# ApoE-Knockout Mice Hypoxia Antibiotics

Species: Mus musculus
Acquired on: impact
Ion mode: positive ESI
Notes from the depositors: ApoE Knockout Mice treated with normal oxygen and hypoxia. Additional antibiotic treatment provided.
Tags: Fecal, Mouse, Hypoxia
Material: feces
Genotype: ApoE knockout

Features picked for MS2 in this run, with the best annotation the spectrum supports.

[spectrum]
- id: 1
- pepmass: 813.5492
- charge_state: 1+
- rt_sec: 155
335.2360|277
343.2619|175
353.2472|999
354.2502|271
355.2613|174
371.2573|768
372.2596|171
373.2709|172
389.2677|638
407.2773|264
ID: Composition C48H77O10+; not identified further. Class: Steroids and steroid derivatives.
Peak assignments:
- m/z 407.2773 C24H39O5+
- m/z 389.2677 C24H37O4+
- m/z 371.2573 C24H35O3+
- m/z 355.2613 C24H35O2+
- m/z 353.2472 C24H33O2+
- m/z 343.2619 C23H35O2+
- m/z 335.2360 C24H31O+

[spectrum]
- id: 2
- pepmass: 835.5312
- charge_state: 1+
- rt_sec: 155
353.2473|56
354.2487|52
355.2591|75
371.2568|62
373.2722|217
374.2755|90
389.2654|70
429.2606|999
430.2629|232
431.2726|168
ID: Ion formula probably C48H76NaO10+.
Peak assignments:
- m/z 429.2606 C24H38NaO5+
- m/z 389.2654 C22H38NaO4+
- m/z 355.2591 C22H36NaO2+
- m/z 353.2473 C24H33O2+

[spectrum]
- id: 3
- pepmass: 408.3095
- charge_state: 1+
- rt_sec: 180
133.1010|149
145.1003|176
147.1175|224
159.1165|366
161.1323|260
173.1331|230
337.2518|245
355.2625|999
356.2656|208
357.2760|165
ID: Ion C24H42NO4+, likely [M+NH4]+ of C24H38O4; structure open. Class: Steroids and steroid derivatives.
Structure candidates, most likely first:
- 3a,7k-chenodeoxy-cholic-acid, CC(CCC(=O)O)C1CCC2C3C(=O)CC4CC(O)CCC4(C)C3CCC12C as [M+NH4]+ 0.28
- 7alpha-hydroxy-3-oxo-5beta-cholan-24-oate, CC(CCC(=O)O)C1CCC2C3C(O)CC4CC(=O)CCC4(C)C3CCC12C as [M+NH4]+ 0.22
- CC(CCC(=O)O)C1CCC2C3CC(=O)C4CC(O)CCC4(C)C3CCC12C as [M+NH4]+ 0.05
- CC(CCC(=O)O)C1CCC2C3C(O)CC4CC(N)CCC4(C)C3CC(O)C12C as [M+H]+ 0.05
- none of these 0.40
Peak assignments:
- m/z 355.2625 C24H35O2+ (2 H2O + NH3 lost)
- m/z 337.2518 C24H33O+ (H9NO3 lost)
- m/z 173.1331 C13H17+
- m/z 161.1323 C12H17+
- m/z 159.1165 C12H15+
- m/z 147.1175 C11H15+
- m/z 145.1003 C11H13+
- m/z 133.1010 C10H13+

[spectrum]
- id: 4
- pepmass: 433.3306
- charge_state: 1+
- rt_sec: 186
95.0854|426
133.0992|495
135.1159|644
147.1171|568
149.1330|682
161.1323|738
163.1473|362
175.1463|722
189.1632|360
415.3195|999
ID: Composition C27H45O4+; not identified further. Class: Steroids and steroid derivatives.
Peak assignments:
- m/z 415.3195 C27H43O3+ (H2O lost)
- m/z 189.1632 C14H21+
- m/z 163.1473 C12H19+
- m/z 161.1323 C12H17+
- m/z 149.1330 C11H17+
- m/z 147.1171 C11H15+
- m/z 135.1159 C10H15+
- m/z 95.0854 C7H11+

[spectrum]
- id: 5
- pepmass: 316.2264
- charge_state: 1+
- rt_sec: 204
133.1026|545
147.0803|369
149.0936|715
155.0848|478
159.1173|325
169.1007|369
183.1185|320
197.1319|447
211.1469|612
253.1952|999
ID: Composition C20H30NO2+; not identified further.
Structure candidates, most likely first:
- CC(C)c1ccc2c(c1)C(O)CC1C(C)(C(N)=O)CCCC21C as [M+H]+ (in silico) 0.08
- CC(C)c1ccc2c(c1)CC1OC(=O)C3(C)CCCC2(C)C13 as [M+NH4]+ 0.07
- none of these 0.85
Peak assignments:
- m/z 253.1952 C19H25+ (CH5NO2 lost)
- m/z 211.1469 C16H19+ (C4H11NO2 lost)
- m/z 197.1319 C15H17+ (C5H13NO2 lost)
- m/z 169.1007 C13H13+ (C7H17NO2 lost)
- m/z 159.1173 C12H15+ (C8H15NO2 lost)
- m/z 155.0848 C12H11+ (C8H19NO2 lost)
- m/z 147.0803 C10H11O+ (C10H19NO lost)

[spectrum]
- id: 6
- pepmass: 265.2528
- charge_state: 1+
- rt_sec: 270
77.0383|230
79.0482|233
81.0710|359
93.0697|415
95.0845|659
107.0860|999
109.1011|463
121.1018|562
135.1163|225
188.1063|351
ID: Composition C18H33O+; not identified further.
Peak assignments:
- m/z 135.1163 C10H15+ (C8H18O lost)
- m/z 121.1018 C9H13+ (C9H20O lost)
- m/z 109.1011 C8H13+ (C10H20O lost)
- m/z 107.0860 C8H11+ (C10H22O lost)
- m/z 95.0845 C7H11+ (C11H22O lost)
- m/z 93.0697 C7H9+ (C11H24O lost)
- m/z 77.0383 C6H5+ (C12H28O lost)

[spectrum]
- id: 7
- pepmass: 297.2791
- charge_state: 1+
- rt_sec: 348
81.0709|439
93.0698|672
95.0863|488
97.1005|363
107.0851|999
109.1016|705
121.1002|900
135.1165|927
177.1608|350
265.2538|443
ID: Composition C19H37O2+; not identified further.
Peak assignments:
- m/z 135.1165 C10H15+ (C9H22O2 lost)
- m/z 121.1002 C9H13+ (C10H24O2 lost)
- m/z 109.1016 C8H13+ (C11H24O2 lost)
- m/z 107.0851 C8H11+ (C11H26O2 lost)
- m/z 97.1005 C7H13+
- m/z 95.0863 C7H11+
- m/z 93.0698 C7H9+

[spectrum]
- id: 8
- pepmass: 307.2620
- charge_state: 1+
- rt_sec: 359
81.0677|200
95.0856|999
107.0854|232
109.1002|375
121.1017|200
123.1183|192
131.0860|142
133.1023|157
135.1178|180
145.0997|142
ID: Composition C20H35O2+; not identified further.
Peak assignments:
- m/z 131.0860 C10H11+ (C10H24O2 lost)
- m/z 121.1017 C9H13+ (C11H22O2 lost)
- m/z 109.1002 C8H13+ (C12H22O2 lost)
- m/z 107.0854 C8H11+
- m/z 95.0856 C7H11+

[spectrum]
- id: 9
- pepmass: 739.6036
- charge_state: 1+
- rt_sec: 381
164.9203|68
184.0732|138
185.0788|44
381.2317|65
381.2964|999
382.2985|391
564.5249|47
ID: Composition C42H84NaO8+; not identified further.
Peak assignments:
- m/z 381.2964 C21H42NaO4+
- m/z 184.0732 C9H12O4+•

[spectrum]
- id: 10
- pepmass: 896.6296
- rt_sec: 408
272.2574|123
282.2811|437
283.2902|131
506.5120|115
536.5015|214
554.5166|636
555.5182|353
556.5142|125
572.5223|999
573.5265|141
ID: No annotation.

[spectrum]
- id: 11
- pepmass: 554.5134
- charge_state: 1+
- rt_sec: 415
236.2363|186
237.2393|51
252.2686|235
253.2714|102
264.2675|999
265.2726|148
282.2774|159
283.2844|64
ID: Ion C34H68NO4+, likely [M+H]+ of C34H67NO4; structure open.
Peak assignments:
- m/z 264.2675 C18H34N+
- m/z 252.2686 C17H34N+
- m/z 236.2363 C16H30N+

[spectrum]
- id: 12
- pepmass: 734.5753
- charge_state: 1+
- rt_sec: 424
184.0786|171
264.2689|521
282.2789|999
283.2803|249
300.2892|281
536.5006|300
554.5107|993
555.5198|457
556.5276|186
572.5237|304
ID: Ion C40H80NO10+, likely [M+H]+ of C40H79NO10; structure open. Class: Sphingolipids.
Peak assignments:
- m/z 572.5237 C34H70NO5+ (C6H10O5 lost)
- m/z 556.5276 C34H70NO4+ (C6H10O6 lost)
- m/z 536.5006 C34H66NO3+ (C6H14O7 lost)
- m/z 300.2892 C18H38NO2+
- m/z 282.2789 C18H36NO+
- m/z 264.2689 C18H34N+

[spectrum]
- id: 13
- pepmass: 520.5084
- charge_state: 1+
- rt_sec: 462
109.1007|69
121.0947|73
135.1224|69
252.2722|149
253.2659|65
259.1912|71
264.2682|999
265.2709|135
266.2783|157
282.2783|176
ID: [M+H-H2O]+ of Cer 18:1;O2/16:0, C34H67NO3 (rule-based lipid annotation).
Peak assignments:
- m/z 282.2783 C18H36NO+
- m/z 264.2682 C18H34N+
- m/z 109.1007 C8H13+
